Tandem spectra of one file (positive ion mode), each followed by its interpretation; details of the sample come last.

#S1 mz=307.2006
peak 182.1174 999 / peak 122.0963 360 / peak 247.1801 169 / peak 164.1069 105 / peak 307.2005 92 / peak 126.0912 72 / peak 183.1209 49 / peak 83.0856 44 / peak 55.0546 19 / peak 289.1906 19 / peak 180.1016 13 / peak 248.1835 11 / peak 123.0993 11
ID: Tentative composition C17H27N2O3+. RT = 4.1 min.
Annotated peaks: 307.2005 C17H27N2O3+ precursor | 247.1801 C15H23N2O+ (loss of C2H4O2) | 182.1174 C10H16NO2+ | 164.1069 C10H14NO+ | 126.0912 C7H12NO+ | 122.0963 C8H12N+ | 83.0856 C6H11+

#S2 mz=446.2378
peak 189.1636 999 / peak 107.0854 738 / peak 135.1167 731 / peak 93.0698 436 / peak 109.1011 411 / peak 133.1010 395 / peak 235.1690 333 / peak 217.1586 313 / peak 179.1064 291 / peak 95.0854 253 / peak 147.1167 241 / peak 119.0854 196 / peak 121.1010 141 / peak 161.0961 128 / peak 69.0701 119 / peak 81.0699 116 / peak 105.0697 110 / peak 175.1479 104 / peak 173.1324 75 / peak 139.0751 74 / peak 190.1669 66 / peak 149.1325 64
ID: Ion C21H36NO9+, likely [M+NH4]+ of C21H32O9; structure open. RT = 4.1 min.
Annotated peaks: 235.1690 C15H23O2+ | 217.1586 C15H21O+ | 189.1636 C14H21+ | 179.1064 C11H15O2+ | 175.1479 C13H19+ | 173.1324 C13H17+ | 161.0961 C11H13O+ | 149.1325 C11H17+ | 147.1167 C11H15+ | 139.0751 C8H11O2+ | 135.1167 C10H15+ | 133.1010 C10H13+ | 121.1010 C9H13+ | 119.0854 C9H11+ | 109.1011 C8H13+ | 107.0854 C8H11+ | 105.0697 C8H9+ | 95.0854 C7H11+ | 93.0698 C7H9+ | 81.0699 C6H9+ | 69.0701 C5H9+

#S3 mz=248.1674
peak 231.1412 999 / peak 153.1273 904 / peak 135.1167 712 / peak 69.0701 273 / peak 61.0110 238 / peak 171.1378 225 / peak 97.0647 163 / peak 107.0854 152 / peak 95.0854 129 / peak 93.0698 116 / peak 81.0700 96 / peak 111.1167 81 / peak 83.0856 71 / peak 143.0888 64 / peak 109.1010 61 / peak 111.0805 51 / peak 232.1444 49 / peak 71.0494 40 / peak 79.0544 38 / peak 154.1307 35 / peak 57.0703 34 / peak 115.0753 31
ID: Composition C12H26NO2S+; not identified further. RT = 4.1 min.
Annotated peaks: 231.1412 C12H23O2S+ (loss of NH3) | 171.1378 C10H19O2+ (loss of C2H7NS) | 153.1273 C10H17O+ (loss of C2H9NOS) | 143.0888 C8H15S+ | 135.1167 C10H15+ | 111.1167 C8H15+ | 111.0805 C7H11O+ | 109.1010 C8H13+ | 107.0854 C8H11+ | 97.0647 C6H9O+ | 95.0854 C7H11+ | 93.0698 C7H9+ | 83.0856 C6H11+ | 81.0700 C6H9+ | 69.0701 C5H9+ | 61.0110 C2H5S+

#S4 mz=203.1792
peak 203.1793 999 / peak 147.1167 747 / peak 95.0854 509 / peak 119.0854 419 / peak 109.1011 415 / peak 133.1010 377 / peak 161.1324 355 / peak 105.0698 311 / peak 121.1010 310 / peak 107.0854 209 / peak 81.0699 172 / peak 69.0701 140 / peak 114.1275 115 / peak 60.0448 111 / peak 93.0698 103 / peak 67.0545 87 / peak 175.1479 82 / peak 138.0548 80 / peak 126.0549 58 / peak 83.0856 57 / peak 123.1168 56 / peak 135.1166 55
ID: Composition C15H23+; not identified further. RT = 4.1 min.
Annotated peaks: 203.1793 C15H23+ precursor | 175.1479 C13H19+ (loss of C2H4) | 161.1324 C12H17+ (loss of C3H6) | 147.1167 C11H15+ (loss of C4H8) | 135.1166 C10H15+ (loss of C5H8) | 133.1010 C10H13+ (loss of C5H10) | 123.1168 C9H15+ (loss of C6H8) | 121.1010 C9H13+ (loss of C6H10) | 119.0854 C9H11+ (loss of C6H12) | 109.1011 C8H13+ (loss of C7H10) | 107.0854 C8H11+ (loss of C7H12) | 105.0698 C8H9+ (loss of C7H14) | 95.0854 C7H11+ | 93.0698 C7H9+ | 83.0856 C6H11+ | 81.0699 C6H9+ | 69.0701 C5H9+ | 67.0545 C5H7+

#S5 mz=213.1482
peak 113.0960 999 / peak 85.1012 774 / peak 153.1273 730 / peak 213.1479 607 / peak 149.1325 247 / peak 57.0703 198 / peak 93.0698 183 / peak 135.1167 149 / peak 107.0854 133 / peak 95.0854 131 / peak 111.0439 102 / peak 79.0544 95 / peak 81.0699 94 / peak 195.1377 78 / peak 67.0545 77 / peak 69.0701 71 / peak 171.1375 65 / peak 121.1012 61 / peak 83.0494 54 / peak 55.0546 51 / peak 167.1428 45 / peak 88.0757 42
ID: Composition C12H21O3+; not identified further. RT = 4.1 min.
Annotated peaks: 213.1479 C12H21O3+ precursor | 195.1377 C12H19O2+ (loss of H2O) | 171.1375 C10H19O2+ (loss of C2H2O) | 167.1428 C11H19O+ (loss of CH2O2) | 153.1273 C10H17O+ (loss of C2H4O2) | 149.1325 C11H17+ (loss of CH2O2 + H2O) | 135.1167 C10H15+ (loss of C2H6O3) | 121.1012 C9H13+ (loss of C3H8O3) | 113.0960 C7H13O+ | 111.0439 C6H7O2+ | 107.0854 C8H11+ | 95.0854 C7H11+ | 93.0698 C7H9+ | 85.1012 C6H13+ | 83.0494 C5H7O+ | 81.0699 C6H9+ | 79.0544 C6H7+ | 69.0701 C5H9+ | 67.0545 C5H7+ | 57.0703 C4H9+ | 55.0546 C4H7+

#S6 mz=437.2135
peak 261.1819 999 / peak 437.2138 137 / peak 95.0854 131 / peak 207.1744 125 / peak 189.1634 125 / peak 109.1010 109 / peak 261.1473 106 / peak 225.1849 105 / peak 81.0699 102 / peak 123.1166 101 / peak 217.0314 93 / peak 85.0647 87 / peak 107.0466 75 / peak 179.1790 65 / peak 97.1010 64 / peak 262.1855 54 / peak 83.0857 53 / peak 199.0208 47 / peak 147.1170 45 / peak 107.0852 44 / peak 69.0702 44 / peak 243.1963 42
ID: Ion C21H34NaO8+, likely [M+Na]+ of C21H34O8; structure open. RT = 4.1 min.
Annotated peaks: 437.2138 C21H34NaO8+ precursor | 261.1819 C15H26NaO2+ | 261.1473 C16H21O3+ | 243.1963 C14H27O3+ | 225.1849 C14H25O2+ | 217.0314 C6H10NaO7+ | 207.1744 C14H23O+ | 199.0208 C6H8NaO6+ | 189.1634 C14H21+ | 179.1790 C13H23+ | 147.1170 C11H15+ | 123.1166 C9H15+ | 109.1010 C8H13+ | 107.0852 C8H11+ | 107.0466 C5H8NaO+ | 97.1010 C7H13+ | 95.0854 C7H11+ | 85.0647 C5H9O+ | 83.0857 C6H11+ | 81.0699 C6H9+ | 69.0702 C5H9+

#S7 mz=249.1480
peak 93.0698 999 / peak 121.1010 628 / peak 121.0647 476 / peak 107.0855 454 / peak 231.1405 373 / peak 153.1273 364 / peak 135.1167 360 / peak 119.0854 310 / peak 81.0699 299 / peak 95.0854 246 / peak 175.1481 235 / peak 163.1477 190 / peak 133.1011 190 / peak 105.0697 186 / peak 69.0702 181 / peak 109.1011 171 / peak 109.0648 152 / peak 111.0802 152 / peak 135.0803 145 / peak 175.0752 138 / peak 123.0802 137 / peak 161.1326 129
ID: Ion C15H21O3+, likely [M+H]+ of C15H20O3; structure open. RT = 4.2 min.
Annotated peaks: 175.1481 C13H19+ (loss of C2H2O3) | 175.0752 C11H11O2+ (loss of C4H10O) | 163.1477 C12H19+ (loss of C3H2O3) | 161.1326 C12H17+ (loss of C3H4O3) | 153.1273 C10H17O+ (loss of C5H4O2) | 135.1167 C10H15+ | 135.0803 C9H11O+ | 133.1011 C10H13+ | 123.0802 C8H11O+ | 121.1010 C9H13+ | 121.0647 C8H9O+ | 119.0854 C9H11+ | 111.0802 C7H11O+ | 109.1011 C8H13+ | 109.0648 C7H9O+ | 107.0855 C8H11+ | 105.0697 C8H9+ | 95.0854 C7H11+ | 93.0698 C7H9+ | 81.0699 C6H9+ | 69.0702 C5H9+

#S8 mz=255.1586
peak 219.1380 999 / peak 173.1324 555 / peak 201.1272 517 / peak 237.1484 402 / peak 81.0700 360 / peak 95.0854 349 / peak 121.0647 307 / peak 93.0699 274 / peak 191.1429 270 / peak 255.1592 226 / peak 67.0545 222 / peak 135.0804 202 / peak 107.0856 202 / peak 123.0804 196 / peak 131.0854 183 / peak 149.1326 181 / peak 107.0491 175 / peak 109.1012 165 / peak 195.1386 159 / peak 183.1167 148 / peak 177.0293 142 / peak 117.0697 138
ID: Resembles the [M+H-H2O]+ spectrum of FA 18:2;O3 (m/z 311.2217); the precursor differs by -C4H8. Ion formula C14H23O4+. The link is tentative. RT = 4.2 min.
Annotated peaks: 255.1592 C14H23O4+ precursor | 237.1484 C14H21O3+ (loss of H2O) | 219.1380 C14H19O2+ (loss of 2 H2O) | 201.1272 C14H17O+ (loss of 3 H2O) | 195.1386 C12H19O2+ (loss of C2H4O2) | 183.1167 C14H15+ (loss of H8O4) | 173.1324 C13H17+ (loss of CH6O4) | 149.1326 C11H17+ | 135.0804 C9H11O+ | 131.0854 C10H11+ | 123.0804 C8H11O+ | 121.0647 C8H9O+ | 117.0697 C9H9+ | 109.1012 C8H13+ | 107.0856 C8H11+ | 107.0491 C7H7O+ | 95.0854 C7H11+ | 93.0699 C7H9+ | 81.0700 C6H9+ | 67.0545 C5H7+

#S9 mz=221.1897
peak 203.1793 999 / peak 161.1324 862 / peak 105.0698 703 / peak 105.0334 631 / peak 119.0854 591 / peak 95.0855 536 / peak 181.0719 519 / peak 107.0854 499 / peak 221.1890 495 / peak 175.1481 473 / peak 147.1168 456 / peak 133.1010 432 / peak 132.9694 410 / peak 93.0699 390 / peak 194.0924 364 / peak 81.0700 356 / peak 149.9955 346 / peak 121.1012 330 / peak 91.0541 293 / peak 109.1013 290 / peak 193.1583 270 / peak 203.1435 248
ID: Ion C15H25O+, likely [M+H]+ of C15H24O; structure open. RT = 4.2 min.
Chance of each structure for C15H24O [M+H]+: b-Caryophyllene oxide, C=C1CCC2OC2(C)CCC2C1CC2(C)C (0.17) | other (0.83)
Annotated peaks: 221.1890 C15H25O+ precursor | 203.1793 C15H23+ (loss of H2O) | 193.1583 C13H21O+ (loss of C2H4) | 175.1481 C13H19+ (loss of C2H6O) | 161.1324 C12H17+ (loss of C3H8O) | 147.1168 C11H15+ (loss of C4H10O) | 133.1010 C10H13+ (loss of C5H12O) | 121.1012 C9H13+ | 119.0854 C9H11+ | 109.1013 C8H13+ | 107.0854 C8H11+ | 105.0698 C8H9+ | 95.0855 C7H11+ | 93.0699 C7H9+ | 91.0541 C7H7+ | 81.0700 C6H9+

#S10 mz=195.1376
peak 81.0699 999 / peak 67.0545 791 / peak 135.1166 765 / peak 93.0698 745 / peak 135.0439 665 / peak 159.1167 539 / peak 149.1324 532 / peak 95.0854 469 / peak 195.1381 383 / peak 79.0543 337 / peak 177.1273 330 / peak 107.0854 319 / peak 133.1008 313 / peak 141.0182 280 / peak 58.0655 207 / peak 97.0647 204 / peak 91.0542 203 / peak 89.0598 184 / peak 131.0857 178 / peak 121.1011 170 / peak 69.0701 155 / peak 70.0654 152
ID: Level 4: C12H19O2+. Co-elutes with S8, which gives this ion as a fragment: possibly formed in the source. RT = 4.2 min.
Annotated peaks: 195.1381 C12H19O2+ precursor | 177.1273 C12H17O+ (loss of H2O) | 159.1167 C12H15+ (loss of 2 H2O) | 149.1324 C11H17+ (loss of CH2O2) | 135.1166 C10H15+ (loss of C2H4O2) | 133.1008 C10H13+ (loss of C2H6O2) | 131.0857 C10H11+ (loss of C2H8O2) | 121.1011 C9H13+ (loss of C3H6O2) | 107.0854 C8H11+ (loss of C4H8O2) | 97.0647 C6H9O+ (loss of C6H10O) | 95.0854 C7H11+ | 93.0698 C7H9+ | 91.0542 C7H7+ | 81.0699 C6H9+ | 79.0543 C6H7+ | 69.0701 C5H9+ | 67.0545 C5H7+

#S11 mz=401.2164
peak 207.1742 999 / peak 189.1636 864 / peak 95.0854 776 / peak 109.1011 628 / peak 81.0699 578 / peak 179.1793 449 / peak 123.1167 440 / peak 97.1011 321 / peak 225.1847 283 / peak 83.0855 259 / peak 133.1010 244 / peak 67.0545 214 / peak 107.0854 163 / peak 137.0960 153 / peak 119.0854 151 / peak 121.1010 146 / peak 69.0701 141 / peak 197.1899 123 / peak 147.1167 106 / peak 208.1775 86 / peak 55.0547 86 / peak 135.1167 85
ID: Composition C20H33O8+; not identified further. RT = 4.2 min.
Annotated peaks: 225.1847 C14H25O2+ | 207.1742 C14H23O+ | 197.1899 C13H25O+ | 189.1636 C14H21+ | 179.1793 C13H23+ | 147.1167 C11H15+ | 137.0960 C9H13O+ | 135.1167 C10H15+ | 133.1010 C10H13+ | 123.1167 C9H15+ | 121.1010 C9H13+ | 119.0854 C9H11+ | 109.1011 C8H13+ | 107.0854 C8H11+ | 97.1011 C7H13+ | 95.0854 C7H11+ | 83.0855 C6H11+ | 81.0699 C6H9+ | 69.0701 C5H9+ | 67.0545 C5H7+ | 55.0547 C4H7+

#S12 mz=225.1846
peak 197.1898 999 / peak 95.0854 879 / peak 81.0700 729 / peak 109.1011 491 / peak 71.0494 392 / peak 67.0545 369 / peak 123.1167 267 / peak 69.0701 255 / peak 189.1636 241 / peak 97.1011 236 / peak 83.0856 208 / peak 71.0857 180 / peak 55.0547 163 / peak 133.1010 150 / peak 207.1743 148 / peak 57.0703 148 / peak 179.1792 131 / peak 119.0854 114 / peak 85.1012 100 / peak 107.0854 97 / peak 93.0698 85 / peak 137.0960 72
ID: Composition C14H25O2+; not identified further. Co-elutes with S11, which gives this ion as a fragment: possibly formed in the source. RT = 4.2 min.
Annotated peaks: 207.1743 C14H23O+ (loss of H2O) | 197.1898 C13H25O+ (loss of CO) | 189.1636 C14H21+ (loss of 2 H2O) | 179.1792 C13H23+ (loss of CH2O2) | 137.0960 C9H13O+ (loss of C5H12O) | 123.1167 C9H15+ | 119.0854 C9H11+ | 109.1011 C8H13+ | 107.0854 C8H11+ | 97.1011 C7H13+ | 95.0854 C7H11+ | 93.0698 C7H9+ | 85.1012 C6H13+ | 83.0856 C6H11+ | 81.0700 C6H9+ | 71.0857 C5H11+ | 71.0494 C4H7O+ | 69.0701 C5H9+ | 67.0545 C5H7+ | 57.0703 C4H9+ | 55.0547 C4H7+

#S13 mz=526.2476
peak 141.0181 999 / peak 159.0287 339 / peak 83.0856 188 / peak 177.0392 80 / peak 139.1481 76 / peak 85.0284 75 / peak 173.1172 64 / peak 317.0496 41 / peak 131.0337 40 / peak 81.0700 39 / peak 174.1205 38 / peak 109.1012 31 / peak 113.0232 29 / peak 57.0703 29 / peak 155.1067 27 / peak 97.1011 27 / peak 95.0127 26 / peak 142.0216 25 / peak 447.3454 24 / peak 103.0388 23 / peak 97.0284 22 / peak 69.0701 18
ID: Ion C22H40NO13+, likely [M+NH4]+ of C22H36O13; structure open. RT = 4.2 min.
Annotated peaks: 177.0392 C6H9O6+ | 173.1172 C9H17O3+ | 159.0287 C6H7O5+ | 141.0181 C6H5O4+ | 139.1481 C10H19+ | 85.0284 C4H5O2+ | 83.0856 C6H11+

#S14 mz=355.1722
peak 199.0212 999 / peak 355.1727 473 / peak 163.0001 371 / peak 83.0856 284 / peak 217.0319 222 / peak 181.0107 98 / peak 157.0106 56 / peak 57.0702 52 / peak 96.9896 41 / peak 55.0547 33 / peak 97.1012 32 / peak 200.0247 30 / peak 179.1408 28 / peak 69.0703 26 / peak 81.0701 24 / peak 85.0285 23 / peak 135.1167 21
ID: Ion C16H28NaO7+, likely [M+Na]+ of C16H28O7; structure open. Class: Organooxygen compounds. RT = 4.2 min.
Chance of each structure for C16H28O7 [M+Na]+: CC1CCC(C(C)C)C(OC2OC(C(=O)O)C(O)C(O)C2O)C1 (0.42) | other (0.58)
Annotated peaks: 355.1727 C16H28NaO7+ precursor | 217.0319 C6H10NaO7+ | 199.0212 C6H8NaO6+ | 181.0107 C6H6NaO5+ | 157.0106 C4H6NaO5+ | 96.9896 C2H2NaO3+ | 83.0856 C6H11+ | 57.0702 C4H9+

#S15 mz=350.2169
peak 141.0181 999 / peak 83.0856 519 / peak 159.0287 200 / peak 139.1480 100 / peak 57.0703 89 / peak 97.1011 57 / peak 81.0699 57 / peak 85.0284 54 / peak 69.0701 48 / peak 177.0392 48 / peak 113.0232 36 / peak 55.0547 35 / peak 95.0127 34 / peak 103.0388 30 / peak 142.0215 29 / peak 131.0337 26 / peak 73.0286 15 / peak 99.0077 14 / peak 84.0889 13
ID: Ion C16H32NO7+, likely [M+NH4]+ of C16H28O7; structure open. RT = 4.2 min.
Chance of each structure for C16H28O7 [M+NH4]+: CC1CCC(C(C)C)C(OC2OC(C(=O)O)C(O)C(O)C2O)C1 (0.27) | other (0.73)
Annotated peaks: 177.0392 C6H9O6+ | 159.0287 C6H7O5+ | 141.0181 C6H5O4+ | 139.1480 C10H19+ | 97.1011 C7H13+ | 85.0284 C4H5O2+ | 83.0856 C6H11+ | 81.0699 C6H9+ | 69.0701 C5H9+ | 57.0703 C4H9+

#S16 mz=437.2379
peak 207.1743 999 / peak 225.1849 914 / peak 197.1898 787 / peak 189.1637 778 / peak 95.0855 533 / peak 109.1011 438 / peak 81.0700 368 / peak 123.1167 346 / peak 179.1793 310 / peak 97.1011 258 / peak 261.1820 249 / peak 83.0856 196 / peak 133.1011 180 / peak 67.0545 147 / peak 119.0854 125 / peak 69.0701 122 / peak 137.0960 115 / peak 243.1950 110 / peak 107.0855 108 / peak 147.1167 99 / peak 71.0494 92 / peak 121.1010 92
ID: Ion C20H37O10+, likely [M+H]+ of C20H36O10; structure open. RT = 4.2 min.
Annotated peaks: 243.1950 C14H27O3+ | 225.1849 C14H25O2+ | 207.1743 C14H23O+ | 197.1898 C13H25O+ | 189.1637 C14H21+ | 179.1793 C13H23+ | 147.1167 C11H15+ | 137.0960 C9H13O+ | 133.1011 C10H13+ | 123.1167 C9H15+ | 121.1010 C9H13+ | 119.0854 C9H11+ | 109.1011 C8H13+ | 107.0855 C8H11+ | 97.1011 C7H13+ | 95.0855 C7H11+ | 83.0856 C6H11+ | 81.0700 C6H9+ | 71.0494 C4H7O+ | 69.0701 C5H9+ | 67.0545 C5H7+

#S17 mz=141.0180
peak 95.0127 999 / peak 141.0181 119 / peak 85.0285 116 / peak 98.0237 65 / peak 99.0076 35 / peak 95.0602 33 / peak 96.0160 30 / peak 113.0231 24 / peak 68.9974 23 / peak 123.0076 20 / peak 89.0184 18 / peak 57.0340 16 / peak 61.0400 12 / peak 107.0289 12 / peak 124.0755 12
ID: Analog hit: Phloroglucinol | Oc1cc(O)cc(O)c1 | [M+H]+ | delta +13.9793 | +O -H2. Formula C6H4O4, [M+H]+. The scaffold is a hypothesis. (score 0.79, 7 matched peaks) May be an in-source fragment of S13. RT = 4.2 min.
Annotated peaks: 141.0181 C6H5O4+ precursor | 113.0231 C5H5O3+ (loss of CO) | 95.0127 C5H3O2+ (loss of CH2O2) | 85.0285 C4H5O2+ (loss of C2O2) | 68.9974 C3HO2+ (loss of C3H4O2) | 57.0340 C3H5O+ (loss of C3O3)

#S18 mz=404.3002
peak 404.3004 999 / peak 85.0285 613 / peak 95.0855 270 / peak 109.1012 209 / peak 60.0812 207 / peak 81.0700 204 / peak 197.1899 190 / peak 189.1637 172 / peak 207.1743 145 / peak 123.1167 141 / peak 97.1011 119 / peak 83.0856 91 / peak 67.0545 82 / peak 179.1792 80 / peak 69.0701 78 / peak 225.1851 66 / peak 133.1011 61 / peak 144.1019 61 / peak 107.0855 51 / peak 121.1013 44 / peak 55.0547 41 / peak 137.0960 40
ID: [M+H]+ of CAR 14:0;O2, C21H41NO6 (rule-based lipid annotation). RT = 4.2 min.
Annotated peaks: 404.3004 C21H42NO6+ precursor | 225.1851 C14H25O2+ | 207.1743 C14H23O+ | 197.1899 C13H25O+ | 189.1637 C14H21+ | 179.1792 C13H23+ | 144.1019 C7H14NO2+ | 137.0960 C9H13O+ | 133.1011 C10H13+ | 123.1167 C9H15+ | 121.1013 C9H13+ | 109.1012 C8H13+ | 107.0855 C8H11+ | 97.1011 C7H13+ | 95.0855 C7H11+ | 85.0285 C4H5O2+ | 83.0856 C6H11+ | 81.0700 C6H9+ | 69.0701 C5H9+ | 67.0545 C5H7+ | 60.0812 C3H10N+ | 55.0547 C4H7+

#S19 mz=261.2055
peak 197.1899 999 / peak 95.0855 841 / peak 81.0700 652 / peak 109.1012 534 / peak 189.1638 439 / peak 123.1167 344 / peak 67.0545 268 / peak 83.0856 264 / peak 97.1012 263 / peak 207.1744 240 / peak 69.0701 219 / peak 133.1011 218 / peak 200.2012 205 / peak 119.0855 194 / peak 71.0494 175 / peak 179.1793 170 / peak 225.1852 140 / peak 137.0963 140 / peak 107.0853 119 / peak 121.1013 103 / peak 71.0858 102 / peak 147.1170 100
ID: Ion C14H29O4+, likely [M+H]+ of C14H28O4; structure open. RT = 4.2 min.
Chance of each structure for C14H28O4 [M+H]+: 2,14-dihydroxytetradecanoic acid, O=C(O)C(O)CCCCCCCCCCCCO (0.43) | other (0.57)
Annotated peaks: 225.1852 C14H25O2+ (loss of 2 H2O) | 207.1744 C14H23O+ (loss of 3 H2O) | 197.1899 C13H25O+ (loss of CH2O2 + H2O) | 189.1638 C14H21+ (loss of H8O4) | 179.1793 C13H23+ (loss of CH6O4) | 147.1170 C11H15+ | 137.0963 C9H13O+ | 133.1011 C10H13+ | 123.1167 C9H15+ | 121.1013 C9H13+ | 119.0855 C9H11+ | 109.1012 C8H13+ | 107.0853 C8H11+ | 97.1012 C7H13+ | 95.0855 C7H11+ | 83.0856 C6H11+ | 81.0700 C6H9+ | 71.0858 C5H11+ | 71.0494 C4H7O+ | 69.0701 C5H9+ | 67.0545 C5H7+

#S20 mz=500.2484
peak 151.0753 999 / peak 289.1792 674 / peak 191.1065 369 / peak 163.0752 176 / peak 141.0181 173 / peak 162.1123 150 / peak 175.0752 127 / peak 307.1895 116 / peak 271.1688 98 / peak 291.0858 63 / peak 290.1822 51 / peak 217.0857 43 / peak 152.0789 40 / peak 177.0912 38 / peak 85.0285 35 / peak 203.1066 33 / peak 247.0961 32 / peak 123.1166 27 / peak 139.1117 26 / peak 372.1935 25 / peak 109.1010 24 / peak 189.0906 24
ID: Ion C24H38NO10+, likely [M+NH4]+ of C24H34O10; structure open. RT = 4.3 min.
Annotated peaks: 307.1895 C18H27O4+ | 289.1792 C18H25O3+ | 271.1688 C18H23O2+ | 217.0857 C13H13O3+ | 191.1065 C12H15O2+ | 175.0752 C11H11O2+ | 163.0752 C10H11O2+ | 162.1123 C7H16NO3+ | 151.0753 C9H11O2+ | 141.0181 C6H5O4+

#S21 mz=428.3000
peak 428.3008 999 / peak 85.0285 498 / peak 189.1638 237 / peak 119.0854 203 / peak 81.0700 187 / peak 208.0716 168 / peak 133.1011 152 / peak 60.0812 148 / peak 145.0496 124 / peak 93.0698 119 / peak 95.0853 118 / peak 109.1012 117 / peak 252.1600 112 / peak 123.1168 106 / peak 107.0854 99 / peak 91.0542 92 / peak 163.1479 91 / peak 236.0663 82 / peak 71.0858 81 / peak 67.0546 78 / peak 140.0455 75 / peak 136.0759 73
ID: CAR 16:2;O2, C23H41NO6, [M+H]+; acylcarnitine by its class-specific fragments. RT = 4.3 min.
Annotated peaks: 428.3008 C23H42NO6+ precursor | 252.1600 C14H22NO3+ | 189.1638 C14H21+ | 163.1479 C12H19+ | 145.0496 C6H9O4+ | 136.0759 C8H10NO+ | 133.1011 C10H13+ | 123.1168 C9H15+ | 119.0854 C9H11+ | 109.1012 C8H13+ | 107.0854 C8H11+ | 95.0853 C7H11+ | 93.0698 C7H9+ | 91.0542 C7H7+ | 85.0285 C4H5O2+ | 81.0700 C6H9+ | 71.0858 C5H11+ | 67.0546 C5H7+ | 60.0812 C3H10N+

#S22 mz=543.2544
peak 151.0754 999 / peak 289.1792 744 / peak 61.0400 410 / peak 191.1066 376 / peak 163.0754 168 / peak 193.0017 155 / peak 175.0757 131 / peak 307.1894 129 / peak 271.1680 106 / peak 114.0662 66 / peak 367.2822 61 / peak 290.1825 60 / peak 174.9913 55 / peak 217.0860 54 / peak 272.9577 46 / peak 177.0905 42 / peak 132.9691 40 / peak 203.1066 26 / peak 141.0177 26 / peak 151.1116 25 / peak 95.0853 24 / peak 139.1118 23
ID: No annotation. RT = 4.3 min

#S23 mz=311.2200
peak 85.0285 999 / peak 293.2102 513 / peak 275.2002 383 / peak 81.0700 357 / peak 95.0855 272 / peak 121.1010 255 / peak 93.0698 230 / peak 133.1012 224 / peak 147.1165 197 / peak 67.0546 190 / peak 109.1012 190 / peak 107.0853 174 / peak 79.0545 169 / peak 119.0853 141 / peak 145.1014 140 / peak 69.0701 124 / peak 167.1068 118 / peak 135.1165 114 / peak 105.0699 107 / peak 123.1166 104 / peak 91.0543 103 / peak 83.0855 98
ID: Composition C18H31O4+; not identified further. RT = 4.3 min.
Annotated peaks: 293.2102 C18H29O3+ (loss of H2O) | 275.2002 C18H27O2+ (loss of 2 H2O) | 167.1068 C10H15O2+ | 147.1165 C11H15+ | 145.1014 C11H13+ | 135.1165 C10H15+ | 133.1012 C10H13+ | 123.1166 C9H15+ | 121.1010 C9H13+ | 119.0853 C9H11+ | 109.1012 C8H13+ | 107.0853 C8H11+ | 105.0699 C8H9+ | 95.0855 C7H11+ | 93.0698 C7H9+ | 91.0543 C7H7+ | 85.0285 C4H5O2+ | 83.0855 C6H11+ | 81.0700 C6H9+ | 79.0545 C6H7+ | 69.0701 C5H9+ | 67.0546 C5H7+

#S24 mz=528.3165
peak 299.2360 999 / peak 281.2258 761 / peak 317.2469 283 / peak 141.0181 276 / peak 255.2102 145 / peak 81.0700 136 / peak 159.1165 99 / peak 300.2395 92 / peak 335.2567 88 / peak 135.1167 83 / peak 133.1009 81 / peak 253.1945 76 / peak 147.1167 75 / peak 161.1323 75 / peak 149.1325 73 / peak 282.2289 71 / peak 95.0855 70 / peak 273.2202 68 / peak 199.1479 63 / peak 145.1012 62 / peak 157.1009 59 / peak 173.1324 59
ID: Ion C27H46NO9+, likely [M+NH4]+ of C27H42O9; structure open. RT = 4.3 min.
Annotated peaks: 335.2567 C21H35O3+ | 317.2469 C21H33O2+ | 299.2360 C21H31O+ | 281.2258 C21H29+ | 273.2202 C19H29O+ | 255.2102 C19H27+ | 253.1945 C19H25+ | 199.1479 C15H19+ | 173.1324 C13H17+ | 161.1323 C12H17+ | 159.1165 C12H15+ | 157.1009 C12H13+ | 149.1325 C11H17+ | 147.1167 C11H15+ | 145.1012 C11H13+ | 141.0181 C6H5O4+ | 135.1167 C10H15+ | 133.1009 C10H13+ | 95.0855 C7H11+ | 81.0700 C6H9+

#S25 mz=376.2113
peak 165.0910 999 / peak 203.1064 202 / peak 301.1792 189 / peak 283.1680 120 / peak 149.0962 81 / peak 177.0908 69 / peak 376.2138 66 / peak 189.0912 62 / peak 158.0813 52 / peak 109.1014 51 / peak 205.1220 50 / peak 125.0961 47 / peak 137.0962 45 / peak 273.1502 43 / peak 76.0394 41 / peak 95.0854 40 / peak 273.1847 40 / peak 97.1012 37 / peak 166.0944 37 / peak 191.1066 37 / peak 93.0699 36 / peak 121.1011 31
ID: Composition C21H30NO5+; not identified further. RT = 4.3 min.
Annotated peaks: 376.2138 C21H30NO5+ precursor | 301.1792 C19H25O3+ (loss of C2H5NO2) | 283.1680 C19H23O2+ (loss of C2H7NO3) | 273.1847 C18H25O2+ | 205.1220 C13H17O2+ | 203.1064 C13H15O2+ | 189.0912 C12H13O2+ | 177.0908 C11H13O2+ | 165.0910 C10H13O2+ | 158.0813 C7H12NO3+ | 149.0962 C10H13O+ | 137.0962 C9H13O+ | 125.0961 C8H13O+ | 109.1014 C8H13+ | 95.0854 C7H11+ | 76.0394 C2H6NO2+

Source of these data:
Organism: Homo sapiens
Acquired on: Q Exactive
Preparation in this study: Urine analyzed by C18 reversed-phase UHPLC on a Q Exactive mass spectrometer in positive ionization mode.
Method: C18 RP-UHPLC positive mode, Q Exactive
Material: urine
Clinical group: type 1 diabetes
Title: SEED Grants - - Urine
Keywords: GNPS, Urine, SEED Grants, Metabolomics
MassIVE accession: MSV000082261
